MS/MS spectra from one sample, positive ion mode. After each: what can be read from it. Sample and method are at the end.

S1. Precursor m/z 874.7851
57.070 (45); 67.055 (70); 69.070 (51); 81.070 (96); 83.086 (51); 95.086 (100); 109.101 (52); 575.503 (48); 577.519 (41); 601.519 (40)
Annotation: [M+NH4]+ of TG 52:3, C55H100O6 (rule-based lipid annotation). Only the total of carbons and double bonds is known. RT = 617 s.
Annotated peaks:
  57.070: C4H9+
  67.055: C5H7+
  69.070: C5H9+
  81.070: C6H9+
  83.086: C6H11+
  95.086: C7H11+
  109.101: C8H13+
  575.503: C37H67O4+
  577.519: C37H69O4+
  601.519: C39H69O4+

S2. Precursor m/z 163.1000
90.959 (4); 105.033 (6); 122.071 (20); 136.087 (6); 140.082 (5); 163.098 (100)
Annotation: The ion is C8H11N4+. RT = 641 s.
Annotated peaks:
  122.071: C6H8N3+ (loss of C2H3N)
  136.087: C7H10N3+ (loss of HCN)
  163.098: C8H11N4+ precursor

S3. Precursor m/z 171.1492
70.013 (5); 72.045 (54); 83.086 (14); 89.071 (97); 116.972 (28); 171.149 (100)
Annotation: Ion C9H19N2O+, likely [M+H]+ of C9H18N2O; structure open. RT = 685 s.
Annotated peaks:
  72.045: C3H6NO+ (loss of C6H13N)
  83.086: C6H11+ (loss of C3H8N2O)
  89.071: C3H9N2O+ (loss of C6H10)
  171.149: C9H19N2O+ precursor
Possible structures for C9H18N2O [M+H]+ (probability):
  3-Cyclohexyl-1,1-dimethylurea, CN(C)C(=O)NC1CCCCC1, p=0.24
  3-(cyclohexylamino)propanamide, NC(=O)CCNC1CCCCC1, p=0.03
  other, p=0.73

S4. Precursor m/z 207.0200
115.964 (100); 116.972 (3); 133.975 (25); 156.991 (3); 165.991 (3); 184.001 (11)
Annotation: Unassigned. RT = 624 s

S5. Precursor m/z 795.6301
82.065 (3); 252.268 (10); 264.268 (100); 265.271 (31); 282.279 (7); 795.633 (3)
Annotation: Unassigned. RT = 620 s

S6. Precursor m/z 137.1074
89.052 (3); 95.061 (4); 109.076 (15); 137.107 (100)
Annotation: Ion C8H13N2+, likely [M+H]+ of C8H12N2; structure open. RT = 684 s.
Annotated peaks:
  95.061: C5H7N2+ (loss of C3H6)
  109.076: C6H9N2+ (loss of C2H4)
  137.107: C8H13N2+ precursor
Possible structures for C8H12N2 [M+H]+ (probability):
  2-Methyl-5-propylpyrazine, CCCc1cnc(C)cn1, p=0.20
  2-cyclobutyl-1-methylimidazole, Cn1ccnc1C1CCC1, p=0.12
  2-ethyl-5,6-dihydro-4H-cyclopenta[c]pyrazole, CCn1cc2c(n1)CCC2, p=0.04
  other, p=0.64

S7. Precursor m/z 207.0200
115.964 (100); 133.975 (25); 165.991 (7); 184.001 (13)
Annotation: Not annotated. RT = 654 s

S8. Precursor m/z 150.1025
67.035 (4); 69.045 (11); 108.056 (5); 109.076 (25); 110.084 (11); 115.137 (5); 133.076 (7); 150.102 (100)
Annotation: The ion is C8H12N3+. RT = 650 s.
Annotated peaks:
  69.045: C3H5N2+ (loss of C5H7N)
  108.056: C5H6N3+ (loss of C3H6)
  109.076: C6H9N2+ (loss of C2H3N)
  133.076: C8H9N2+ (loss of NH3)
  150.102: C8H12N3+ precursor

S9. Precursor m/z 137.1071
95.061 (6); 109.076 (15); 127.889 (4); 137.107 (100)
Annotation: Ion C8H13N2+, likely [M+H]+ of C8H12N2; structure open. RT = 654 s.
Annotated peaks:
  95.061: C5H7N2+ (loss of C3H6)
  109.076: C6H9N2+ (loss of C2H4)
  137.107: C8H13N2+ precursor
Possible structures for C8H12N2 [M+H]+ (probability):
  2-cyclobutyl-1-methylimidazole, Cn1ccnc1C1CCC1, p=0.18
  2-Methyl-5-propylpyrazine, CCCc1cnc(C)cn1, p=0.09
  5-cyclobutyl-1-methylpyrazole, Cn1nccc1C1CCC1, p=0.04
  other, p=0.69

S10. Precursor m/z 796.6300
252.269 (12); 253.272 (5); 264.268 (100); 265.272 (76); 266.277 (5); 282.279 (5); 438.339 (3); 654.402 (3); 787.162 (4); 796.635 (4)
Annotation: Unknown. RT = 616 s

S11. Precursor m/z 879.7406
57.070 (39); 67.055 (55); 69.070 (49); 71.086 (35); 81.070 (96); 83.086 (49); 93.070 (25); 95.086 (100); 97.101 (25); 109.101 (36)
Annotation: Ion C55H100NaO6+, likely [M+Na]+ of C55H100O6; structure open. RT = 647 s.
Annotated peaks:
  57.070: C4H9+
  67.055: C5H7+
  69.070: C5H9+
  71.086: C5H11+
  81.070: C6H9+
  83.086: C6H11+
  93.070: C7H9+
  95.086: C7H11+
  97.101: C7H13+
  109.101: C8H13+

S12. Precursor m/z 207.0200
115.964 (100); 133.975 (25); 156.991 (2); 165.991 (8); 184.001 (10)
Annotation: No annotation. RT = 685 s

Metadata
Organism: Mus musculus
Acquired on: Q Exactive
Preparation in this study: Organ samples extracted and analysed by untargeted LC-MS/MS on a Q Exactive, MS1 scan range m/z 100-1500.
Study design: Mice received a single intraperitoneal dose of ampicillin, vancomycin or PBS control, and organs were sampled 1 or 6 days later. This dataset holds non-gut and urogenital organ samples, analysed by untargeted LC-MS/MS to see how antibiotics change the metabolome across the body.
Sample metadata: sex: female
Project: ABX 3D Mouse Plates 22-28
